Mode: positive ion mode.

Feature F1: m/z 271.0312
156.0109	1.00 "C6H6NO2S+ (C3H5N3S lost)"
271.0304	0.58 "C9H11N4O2S2+ (precursor)"
108.0446	0.18 "C6H6NO+ (C3H5N3OS2 lost)"
92.0491	0.12 "C6H6N+ (C3H5N3O2S2 lost)"
157.0132	0.06
116.0281	0.03 "C3H6N3S+ (C6H5NO2S lost)"
158.0078	0.03
177.9731	0.01
93.0527	0.01
Identity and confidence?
Level 2: sulfamethizole | C9H10N4O2S2 | [M+H]+ | Cc1nnc(NS(=O)(=O)c2ccc(N)cc2)s1. tR 131 s.

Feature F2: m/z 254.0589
254.0587	1.00 "C10H12N3O3S+ (precursor)"
156.0104	0.52 "C6H6NO2S+ (C4H6N2O lost)"
108.0441	0.13 "C6H6NO+ (C4H6N2O2S lost)"
93.0586	0.12
158.0100	0.08
92.0494	0.07 "C6H6N+ (C4H6N2O3S lost)"
99.0561	0.06 "C4H7N2O+ (C6H5NO2S lost)"
157.0164	0.06
188.0803	0.05
190.0965	0.05 "C10H12N3O+ (O2S lost)"
213.9278	0.04
147.0793	0.04
145.1044	0.03
190.0745	0.03
209.1544	0.02
245.0764	0.02
125.0284	0.02
237.0755	0.02
131.0564	0.02
239.1478	0.02
179.0302	0.02
81.0702	0.02
Annotation?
C10H12N3O3S+; most likely C10H11N3O3S as [M+H]+. No structure assigned. Estimated probability 0.95. tR 160 s.

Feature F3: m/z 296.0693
296.0691	1.00 "C12H14N3O4S+ (precursor)"
134.0595	0.31 "C8H8NO+ (C4H6N2O3S lost)"
198.0198	0.16
136.0734	0.16
150.0519	0.04 "C3H8N3O4+ (C9H6S lost)"
135.0672	0.04
199.0198	0.04
218.0487	0.04 "C8H12NO4S+ (C4H2N2 lost)"
113.9296	0.04
128.1303	0.03
188.0864	0.03
160.0897	0.03
179.1170	0.03
277.1908	0.03
146.0544	0.03
85.0632	0.03
278.0629	0.03
162.0662	0.03 "C8H8N3O+ (C4H6O3S lost)"
84.0829	0.03
232.9347	0.03
213.0583	0.03 "C10H13O3S+ (C2HN3O lost)"
99.0540	0.03
Best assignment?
Acetyl-sulfamethoxazole, CC(=O)Nc1ccc(S(=O)(=O)Nc2cc(C)on2)cc1; C12H13N3O4S, [M+H]+. No standard was run. Estimated probability 1.00. tR 180 s.
Chance of each structure for C12H13N3O4S [M+H]+: Acetyl-sulfamethoxazole, CC(=O)Nc1ccc(S(=O)(=O)Nc2cc(C)on2)cc1 100%; other 0%

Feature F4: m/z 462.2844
426.2625	1.00 "C26H36NO4+ (2 H2O lost)"
209.1317	0.80 "C16H17+"
333.2206	0.60 "C24H29O+ (C2H11NO5 lost)"
351.2289	0.41
444.2742	0.40 "C26H38NO5+ (H2O lost)"
427.2673	0.37
334.2249	0.23
183.1179	0.12 "C14H15+"
445.2815	0.11
173.0984	0.09
408.2522	0.08 "C26H34NO3+ (3 H2O lost)"
194.1081	0.08
352.2336	0.08
227.1421	0.07 "C16H19O+"
315.2129	0.07 "C24H27+ (C2H13NO6 lost)"
210.1329	0.06
369.2438	0.06 "C24H33O3+ (C2H7NO3 lost)"
428.2650	0.05
293.1958	0.05 "C14H29O6+ (C12H11N lost)"
207.1171	0.05 "C16H15+"
223.1459	0.05
253.1578	0.05 "C18H21O+"
What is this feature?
The ion is C26H40NO6+. Estimated probability 1.00. tR 222 s.

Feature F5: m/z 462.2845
426.2638	1.00 "C26H36NO4+ (2 H2O lost)"
209.1311	0.66 "C16H17+"
351.2322	0.52 "C24H31O2+ (C2H9NO4 lost)"
333.2207	0.44 "C24H29O+ (C2H11NO5 lost)"
444.2743	0.34 "C26H38NO5+ (H2O lost)"
427.2673	0.25
462.2883	0.16 "C26H40NO6+ (precursor)"
210.1344	0.16
352.2344	0.14
408.2553	0.14 "C26H34NO3+ (3 H2O lost)"
334.2237	0.12
315.2091	0.08 "C24H27+ (C2H13NO6 lost)"
145.1027	0.06
199.1486	0.06 "C15H19+"
215.1416	0.06 "C15H19O+"
335.2296	0.05
369.2423	0.05 "C24H33O3+ (C2H7NO3 lost)"
445.2777	0.05
275.1748	0.05
197.1320	0.05 "C15H17+"
133.0996	0.04
293.1883	0.04
What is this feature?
The ion is C26H40NO6+. Likely class: Steroids and steroid derivatives. Estimated probability 1.00. tR 223 s.

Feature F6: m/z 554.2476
554.2469	1.00 "C28H31F3N7O2+ (precursor)"
500.2168	0.14
518.2261	0.13 "C28H27F3N7+ (2 H2O lost)"
536.2352	0.10 "C28H29F3N7O+ (H2O lost)"
501.2189	0.07
537.2456	0.06
519.2302	0.04
538.2812	0.04
539.2744	0.03
284.0455	0.02
503.2092	0.02
337.1117	0.02 "C18H14FN4O2+"
538.0923	0.01
520.2227	0.01
124.0830	0.01
338.0976	0.01
363.2055	0.01
484.2478	0.01 "C27H30N7O2+ (CHF3 lost)"
408.2198	0.01
437.4895	0.01
446.1685	0.01 "C26H22F2N3O2+ (C2H9FN4 lost)"
235.9949	0.01
Best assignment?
C28H31F3N7O2+ fits the precursor and fragments; [M+H]+ of C28H30F3N7O2. Structure not assigned. tR 225 s.

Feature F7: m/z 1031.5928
462.2677	1.00
480.2768	0.38
1031.5848	0.35 "C52H91N2O14S2+ (precursor)"
498.2892	0.31
463.2722	0.25
337.2537	0.22
481.2766	0.11
516.2971	0.09
464.2672	0.08
208.0679	0.07
319.2410	0.07
338.2564	0.06
213.1628	0.06 "C16H21+"
463.2275	0.05
560.2665	0.05
554.2470	0.04
199.1444	0.04
480.2308	0.04
482.2757	0.04
227.1788	0.04
227.1403	0.03
126.0197	0.03
Annotation?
The ion is C52H91N2O14S2+. Likely class: Steroids and steroid derivatives. Estimated probability 1.00. tR 225 s.

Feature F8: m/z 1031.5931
462.2661	1.00
1031.5985	0.42 "C52H91N2O14S2+ (precursor)"
480.2791	0.36
337.2500	0.29
463.2688	0.27
498.2909	0.15
213.1642	0.11 "C16H21+"
464.2752	0.08
516.3007	0.08
319.2425	0.06
481.2867	0.06
499.2909	0.06
554.2388	0.04
227.1445	0.04 "C16H19O+"
338.2524	0.04
517.3062	0.04
208.0580	0.03
500.3056	0.03
209.1339	0.03
320.2395	0.03
199.1451	0.03
225.1602	0.03
What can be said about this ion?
The ion is C52H91N2O14S2+. Estimated probability 1.00. tR 226 s.
Chance of each structure for C26H45NO7S [2M+H]+: Taurocholic acid, CC(CCC(=O)NCCS(=O)(=O)O)C1CCC2C3C(O)CC4CC(O)CCC4(C)C3CC(O)C12C 30%; CC1CC(O)CC2CC(O)C3C(CC(O)C4(C)C(C(C)CCC(=O)NCCS(=O)(=O)O)CCC34)C12 3%; other 67%

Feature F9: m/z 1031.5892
462.2669	1.00
480.2783	0.36
1031.5880	0.36 "C52H91N2O14S2+ (precursor)"
463.2640	0.30
498.2882	0.19
337.2478	0.19 "C19H33N2O3+"
516.2977	0.15
319.2420	0.11
464.2664	0.09
481.2785	0.09
338.2610	0.08
499.2834	0.08
227.1404	0.07 "C11H19N2O3+"
199.1490	0.07 "C15H19+"
208.0686	0.04
126.0197	0.04 "C5H4NO3+"
241.1904	0.04 "C13H25N2O2+"
159.1160	0.04 "C12H15+"
352.1575	0.04 "C18H26NO4S+"
227.1830	0.04
482.2679	0.04
517.3032	0.04
Annotation?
The ion is C52H91N2O14S2+. Estimated probability 1.00. tR 227 s.
Chance of each structure for C26H45NO7S [2M+H]+: Taurocholic acid, CC(CCC(=O)NCCS(=O)(=O)O)C1CCC2C3C(O)CC4CC(O)CCC4(C)C3CC(O)C12C 30%; CC1CC(O)CC2CC(O)C3C(CC(O)C4(C)C(C(C)CCC(=O)NCCS(=O)(=O)O)CCC34)C12 3%; other 67%

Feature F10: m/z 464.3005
446.2899	1.00 "C26H40NO5+ (H2O lost)"
335.2381	0.76 "C24H31O+ (C2H11NO5 lost)"
428.2791	0.68 "C26H38NO4+ (2 H2O lost)"
410.2663	0.47
336.2371	0.24 "C16H34NO6+ (C10H8 lost)"
228.1444	0.22
464.2994	0.22 "C26H42NO6+ (precursor)"
353.2430	0.21
447.2906	0.18
227.1415	0.17 "C16H19O+"
209.1336	0.16 "C16H17+"
199.1454	0.16
253.1519	0.15
317.2248	0.14 "C24H29+ (C2H13NO6 lost)"
411.2747	0.12 "C23H39O6+ (C3H3N lost)"
143.0843	0.11 "C11H11+"
412.2711	0.11
429.2819	0.11
225.1643	0.10 "C17H21+"
185.1316	0.10 "C14H17+"
197.1358	0.10
159.1067	0.10
Which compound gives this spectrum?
C26H42NO6+; most likely C26H41NO6 as [M+H]+. No structure assigned. Likely class: Steroids and steroid derivatives. Estimated probability 0.92. tR 230 s.
Chance of each structure for C26H41NO6 [M+H]+: 7-oxo-glycodeoxycholate, CC(CCC(=O)NCC(=O)O)C1CCC2C3C(=O)CC4CC(O)CCC4(C)C3CC(O)C12C 44%; other 56%

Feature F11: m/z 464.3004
446.2899	1.00 "C26H40NO5+ (H2O lost)"
428.2783	0.66 "C26H38NO4+ (2 H2O lost)"
335.2372	0.48 "C24H31O+ (C2H11NO5 lost)"
410.2684	0.36 "C26H36NO3+ (3 H2O lost)"
447.2923	0.29
464.3020	0.25 "C26H42NO6+ (precursor)"
353.2475	0.24 "C24H33O2+ (C2H9NO4 lost)"
412.2852	0.16
227.1457	0.14
429.2852	0.14
430.2918	0.14
336.2402	0.12
317.2249	0.12 "C24H29+ (C2H13NO6 lost)"
411.2697	0.11
199.1478	0.08 "C15H19+"
158.0822	0.08 "C7H12NO3+"
253.1570	0.07 "C18H21O+"
209.1302	0.07
448.2994	0.06
371.2562	0.06 "C24H35O3+ (C2H7NO3 lost)"
337.2504	0.06 "C24H33O+ (C2H9NO5 lost)"
183.1171	0.05 "C14H15+"
Identity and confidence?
C26H42NO6+; most likely C26H41NO6 as [M+H]+. No structure assigned. Estimated probability 0.95. tR 230 s.
Chance of each structure for C26H41NO6 [M+H]+: 7-oxo-glycodeoxycholate, CC(CCC(=O)NCC(=O)O)C1CCC2C3C(=O)CC4CC(O)CCC4(C)C3CC(O)C12C 44%; other 56%

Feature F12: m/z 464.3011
446.2912	1.00 "C26H40NO5+ (H2O lost)"
428.2771	0.56 "C26H38NO4+ (2 H2O lost)"
335.2353	0.51 "C24H31O+ (C2H11NO5 lost)"
412.2841	0.40
464.3006	0.35 "C26H42NO6+ (precursor)"
430.2929	0.31
447.2910	0.28
410.2693	0.28 "C26H36NO3+ (3 H2O lost)"
353.2472	0.18 "C24H33O2+ (C2H9NO4 lost)"
429.2796	0.16
317.2249	0.14 "C24H29+ (C2H13NO6 lost)"
411.2711	0.13
253.1586	0.13 "C18H21O+"
336.2372	0.11
337.2502	0.10 "C24H33O+ (C2H9NO5 lost)"
413.2842	0.10
209.1324	0.09 "C16H17+"
227.1389	0.09
448.3018	0.08
199.1455	0.08
183.1173	0.08 "C14H15+"
197.1326	0.07 "C15H17+"
Which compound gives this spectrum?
The ion is C26H42NO6+. Estimated probability 1.00. tR 231 s.

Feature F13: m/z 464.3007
446.2891	1.00 "C26H40NO5+ (H2O lost)"
428.2794	0.74 "C26H38NO4+ (2 H2O lost)"
412.2817	0.54
335.2385	0.46 "C24H31O+ (C2H11NO5 lost)"
430.2975	0.45
410.2680	0.34 "C26H36NO3+ (3 H2O lost)"
464.2985	0.33 "C26H42NO6+ (precursor)"
353.2491	0.25 "C24H33O2+ (C2H9NO4 lost)"
317.2255	0.20 "C24H29+ (C2H13NO6 lost)"
429.2843	0.18
227.1424	0.17 "C16H19O+"
447.2898	0.14
448.3036	0.12
431.2954	0.12
411.2708	0.11
354.2520	0.11
158.0816	0.10 "C7H12NO3+"
193.0983	0.09
336.2376	0.09 "C16H34NO6+ (C10H8 lost)"
337.2434	0.09
328.1958	0.08
302.1754	0.08 "C18H24NO3+ (C8H18O3 lost)"
Annotation?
The ion is C26H42NO6+. Estimated probability 1.00. tR 232 s.

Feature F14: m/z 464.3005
428.2796	1.00 "C26H38NO4+ (2 H2O lost)"
335.2360	0.64 "C24H31O+ (C2H11NO5 lost)"
410.2689	0.63 "C26H36NO3+ (3 H2O lost)"
429.2821	0.33
446.2920	0.27 "C26H40NO5+ (H2O lost)"
336.2389	0.23
464.2996	0.22 "C26H42NO6+ (precursor)"
411.2700	0.15
317.2241	0.15 "C24H29+ (C2H13NO6 lost)"
353.2460	0.12 "C24H33O2+ (C2H9NO4 lost)"
447.2902	0.11
227.1427	0.09 "C16H19O+"
430.2864	0.08
199.1479	0.08 "C15H19+"
183.1160	0.08 "C14H15+"
209.1329	0.08 "C16H17+"
412.2776	0.07
185.1323	0.06 "C14H17+"
158.0809	0.06 "C7H12NO3+"
235.1481	0.06 "C18H19+"
159.1168	0.05 "C12H15+"
253.1570	0.05 "C18H21O+"
Annotation?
The ion is C26H42NO6+. Estimated probability 1.00. tR 244 s.

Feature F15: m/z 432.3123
414.3015	1.00 "C26H40NO3+ (H2O lost)"
339.2682	0.21 "C24H35O+ (C2H7NO3 lost)"
415.3032	0.19
432.3139	0.12 "C26H42NO4+ (precursor)"
149.1299	0.11
158.0832	0.09
239.1754	0.08
133.0987	0.08
175.1501	0.08
189.1277	0.07 "C13H17O+"
215.1828	0.07
255.1789	0.07
321.2521	0.06
225.1732	0.06
201.1640	0.06 "C15H21+"
219.0310	0.06
319.1044	0.06
118.0742	0.05
139.0500	0.05
403.0337	0.05
121.0877	0.05
141.0190	0.05 "C6H5O4+"
Annotation?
The ion is C26H42NO4+. Estimated probability 1.00. tR 244 s.

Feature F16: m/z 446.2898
410.2680	1.00 "C26H36NO3+ (2 H2O lost)"
335.2373	0.68 "C24H31O+ (C2H9NO4 lost)"
317.2292	0.39
411.2697	0.29
227.1438	0.19 "C16H19O+"
211.1423	0.18
428.2796	0.18 "C26H38NO4+ (H2O lost)"
157.1000	0.16 "C12H13+"
336.2435	0.15
199.1390	0.14
318.2285	0.13 "C16H32NO5+ (C10H8 lost)"
412.2792	0.13
158.0848	0.12
175.1498	0.11
225.1609	0.11
319.2559	0.11
121.1003	0.10 "C9H13+"
179.0829	0.10
382.2385	0.10 "C24H32NO3+ (C2H8O2 lost)"
145.1027	0.09
241.1339	0.09
280.2324	0.09
What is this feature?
The ion is C26H40NO5+. Estimated probability 0.98. tR 245 s.

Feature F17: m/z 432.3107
414.2993	1.00 "C26H40NO3+ (H2O lost)"
412.2834	0.24
415.3039	0.20
430.2945	0.19
337.2533	0.13 "C24H33O+ (C2H9NO3 lost)"
147.1159	0.12 "C11H15+"
175.1493	0.12 "C13H19+"
159.1168	0.12 "C12H15+"
157.1028	0.11
199.1488	0.10 "C15H19+"
227.1443	0.10 "C16H19O+"
321.2580	0.08 "C24H33+ (C2H9NO4 lost)"
158.0830	0.08
171.1237	0.07
215.1741	0.07
339.2651	0.07
201.1638	0.07 "C15H21+"
177.1329	0.06
229.1585	0.06 "C16H21O+"
432.3056	0.06
161.1334	0.06 "C12H17+"
145.0979	0.06
Best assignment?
Glycoursodeoxycholic acid, CC(CCC(=O)NCC(=O)O)C1CCC2C3C(O)CC4CC(O)CCC4(C)C3CCC12C or a close isomer (C26H43NO5, [M+H-H2O]+). Likely class: Steroids and steroid derivatives. Estimated probability 0.93. tR 247 s.
Chance of each structure: Glycoursodeoxycholic acid, CC(CCC(=O)NCC(=O)O)C1CCC2C3C(O)CC4CC(O)CCC4(C)C3CCC12C as [M+H-H2O]+ 48%; CC(CCC(=O)NCC(=O)O)C1CCC2C3CC=C4CC(O)CCC4(C)C3CCC12C as [M+H]+ 22%; glycodeoxycholic acid, CC(CCC(=O)NCC(=O)O)C1CCC2C3CCC4CC(O)CCC4(C)C3CC(O)C12C as [M+H-H2O]+ 8%; other 22%

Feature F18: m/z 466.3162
412.2844	1.00 "C26H38NO3+ (3 H2O lost)"
430.2951	0.67 "C26H40NO4+ (2 H2O lost)"
413.2875	0.31
337.2521	0.29 "C24H33O+ (C2H11NO5 lost)"
448.3058	0.19 "C26H42NO5+ (H2O lost)"
431.2977	0.18
466.3155	0.13 "C26H44NO6+ (precursor)"
319.2410	0.11 "C24H31+ (C2H13NO6 lost)"
338.2563	0.09
227.1426	0.09 "C16H19O+"
209.1318	0.08 "C16H17+"
213.1632	0.06 "C16H21+"
199.1480	0.06 "C15H19+"
158.0804	0.05 "C7H12NO3+"
449.3091	0.05
414.2913	0.05
227.1786	0.04 "C17H23+"
159.1160	0.04 "C12H15+"
157.1003	0.04 "C12H13+"
211.1476	0.04 "C16H19+"
185.1311	0.03 "C14H17+"
225.1628	0.03 "C17H21+"
What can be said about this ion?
Neutral formula C26H43NO6 ([M+H]+); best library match glycocholic acid, SMILES CC(CCC(=O)NCC(=O)O)C1CCC2C3C(O)CC4CC(O)CCC4(C)C3CC(O)C12C. tR 247 s.

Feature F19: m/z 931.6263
412.2844	1.00 "C26H38NO3+"
466.3158	0.66 "C26H44NO6+"
430.2957	0.47 "C26H40NO4+"
337.2526	0.36 "C24H33O+"
931.6261	0.30 "C52H87N2O12+ (precursor)"
413.2881	0.28
467.3194	0.20
448.3066	0.19 "C26H42NO5+"
431.2979	0.14
319.2414	0.12 "C24H31+"
338.2554	0.10
227.1426	0.08 "C16H19O+"
449.3087	0.05
213.1628	0.05 "C16H21+"
209.1322	0.05 "C16H17+"
199.1480	0.05 "C15H19+"
414.2910	0.04
158.0807	0.04
320.2431	0.03
227.1784	0.03
225.1631	0.03
468.3193	0.03
What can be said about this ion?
The ion is C52H87N2O12+. Estimated probability 1.00. tR 248 s.

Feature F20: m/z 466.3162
412.2844	1.00 "C26H38NO3+ (3 H2O lost)"
430.2950	0.60 "C26H40NO4+ (2 H2O lost)"
337.2521	0.32 "C24H33O+ (C2H11NO5 lost)"
413.2877	0.30
448.3061	0.18 "C26H42NO5+ (H2O lost)"
431.2985	0.17
319.2411	0.11 "C24H31+ (C2H13NO6 lost)"
466.3163	0.11 "C26H44NO6+ (precursor)"
209.1319	0.09 "C16H17+"
338.2549	0.08
227.1426	0.08 "C16H19O+"
213.1633	0.08 "C16H21+"
199.1474	0.06 "C15H19+"
158.0806	0.06 "C7H12NO3+"
449.3091	0.06
414.2916	0.05
211.1474	0.04 "C16H19+"
185.1317	0.04 "C14H17+"
227.1793	0.04 "C17H23+"
159.1165	0.04 "C12H15+"
171.1169	0.04 "C13H15+"
157.1006	0.03 "C12H13+"
Which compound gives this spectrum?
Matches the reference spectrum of glycocholic acid. Formula C26H43NO6, ion [M+H]+, structure CC(CCC(=O)NCC(=O)O)C1CCC2C3C(O)CC4CC(O)CCC4(C)C3CC(O)C12C. Regioisomers cannot be ruled out by MS2. tR 248 s.

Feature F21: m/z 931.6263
412.2842	1.00 "C26H38NO3+"
466.3159	0.70 "C26H44NO6+"
430.2947	0.48 "C26H40NO4+"
337.2521	0.35 "C24H33O+"
931.6260	0.31 "C52H87N2O12+ (precursor)"
413.2878	0.28
448.3050	0.20 "C26H42NO5+"
467.3194	0.20
431.2984	0.14
319.2420	0.12 "C24H31+"
338.2557	0.08
227.1427	0.08 "C16H19O+"
213.1633	0.06 "C16H21+"
209.1321	0.06 "C16H17+"
449.3098	0.05
414.2913	0.05
199.1479	0.04 "C15H19+"
227.1784	0.03
468.3213	0.03
158.0808	0.03
211.1473	0.03
320.2449	0.03
Which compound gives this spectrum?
The ion is C52H87N2O12+. Estimated probability 1.00. tR 248 s.

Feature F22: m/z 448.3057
412.2838	1.00 "C26H38NO3+ (2 H2O lost)"
430.2933	0.39 "C26H40NO4+ (H2O lost)"
337.2514	0.28 "C24H33O+ (C2H9NO4 lost)"
413.2871	0.26
319.2408	0.12 "C24H31+ (C2H11NO5 lost)"
448.3055	0.10 "C26H42NO5+ (precursor)"
431.2988	0.10
338.2566	0.10
213.1643	0.10 "C16H21+"
227.1402	0.08
209.1316	0.07 "C16H17+"
158.0810	0.07 "C7H12NO3+"
199.1469	0.06 "C15H19+"
211.1481	0.06 "C16H19+"
225.1621	0.06 "C17H21+"
159.1166	0.05 "C12H15+"
185.1309	0.04
414.2902	0.04
145.1018	0.04 "C11H13+"
227.1784	0.04
76.0396	0.04
320.2447	0.03
What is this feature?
The ion is C26H42NO5+. Estimated probability 1.00. tR 248 s.

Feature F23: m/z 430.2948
412.2846	1.00 "C26H38NO3+ (H2O lost)"
430.2929	0.48 "C26H40NO4+ (precursor)"
337.2527	0.38 "C24H33O+ (C2H7NO3 lost)"
413.2888	0.30
319.2404	0.14 "C24H31+ (C2H9NO4 lost)"
209.1330	0.13 "C16H17+"
338.2572	0.09
199.1475	0.09 "C15H19+"
227.1426	0.09 "C16H19O+"
158.0809	0.08 "C7H12NO3+"
213.1624	0.08 "C16H21+"
159.1156	0.07 "C12H15+"
183.1172	0.06 "C14H15+"
227.1811	0.06 "C17H23+"
241.1947	0.06 "C18H25+ (C8H15NO4 lost)"
185.1293	0.05
76.0394	0.05 "C2H6NO2+"
295.2423	0.05 "C22H31+ (C4H9NO4 lost)"
119.0858	0.05 "C9H11+"
197.1310	0.05 "C15H17+"
171.1166	0.04 "C13H15+"
414.2974	0.04
Best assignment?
The ion is C26H40NO4+. Estimated probability 1.00. tR 248 s.

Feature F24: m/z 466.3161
412.2844	1.00 "C26H38NO3+ (3 H2O lost)"
430.2952	0.60 "C26H40NO4+ (2 H2O lost)"
337.2520	0.31 "C24H33O+ (C2H11NO5 lost)"
413.2875	0.30
431.2983	0.18
448.3055	0.17 "C26H42NO5+ (H2O lost)"
466.3157	0.12 "C26H44NO6+ (precursor)"
319.2415	0.11 "C24H31+ (C2H13NO6 lost)"
338.2552	0.08
227.1423	0.08 "C16H19O+"
209.1320	0.08 "C16H17+"
213.1633	0.07 "C16H21+"
199.1474	0.06 "C15H19+"
158.0808	0.05 "C7H12NO3+"
449.3094	0.05
414.2910	0.04
211.1476	0.04 "C16H19+"
227.1791	0.04 "C17H23+"
185.1321	0.03 "C14H17+"
159.1166	0.03 "C12H15+"
171.1163	0.03 "C13H15+"
225.1630	0.03 "C17H21+"
Identity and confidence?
C26H43NO6, seen as [M+H]+. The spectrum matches glycocholic acid, CC(CCC(=O)NCC(=O)O)C1CCC2C3C(O)CC4CC(O)CCC4(C)C3CC(O)C12C (MSI level 2). tR 249 s.

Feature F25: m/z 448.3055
412.2853	1.00 "C26H38NO3+ (2 H2O lost)"
430.2939	0.39 "C26H40NO4+ (H2O lost)"
337.2527	0.33 "C24H33O+ (C2H9NO4 lost)"
413.2860	0.28
319.2397	0.16 "C24H31+ (C2H11NO5 lost)"
448.3048	0.14 "C26H42NO5+ (precursor)"
227.1417	0.12 "C16H19O+"
213.1631	0.11 "C16H21+"
209.1318	0.10 "C16H17+"
431.2953	0.10
199.1477	0.08 "C15H19+"
158.0819	0.08 "C7H12NO3+"
414.2975	0.07
338.2538	0.07
211.1472	0.07 "C16H19+"
227.1771	0.07
147.1162	0.06 "C11H15+"
76.0400	0.06 "C2H6NO2+"
183.1166	0.05 "C14H15+"
133.1004	0.05 "C10H13+"
159.1161	0.04 "C12H15+"
225.1628	0.04 "C17H21+"
What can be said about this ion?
The ion is C26H42NO5+. Estimated probability 1.00. tR 249 s.

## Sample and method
Source: Homo sapiens
Acquired on: impact
Material: feces
Extract: ethanol-water (9:1)
Clinical group: healthy
Time: day 0
Method: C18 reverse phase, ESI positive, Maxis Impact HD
Study: Malawi Legume Study
Tags: Stool, metabolomics
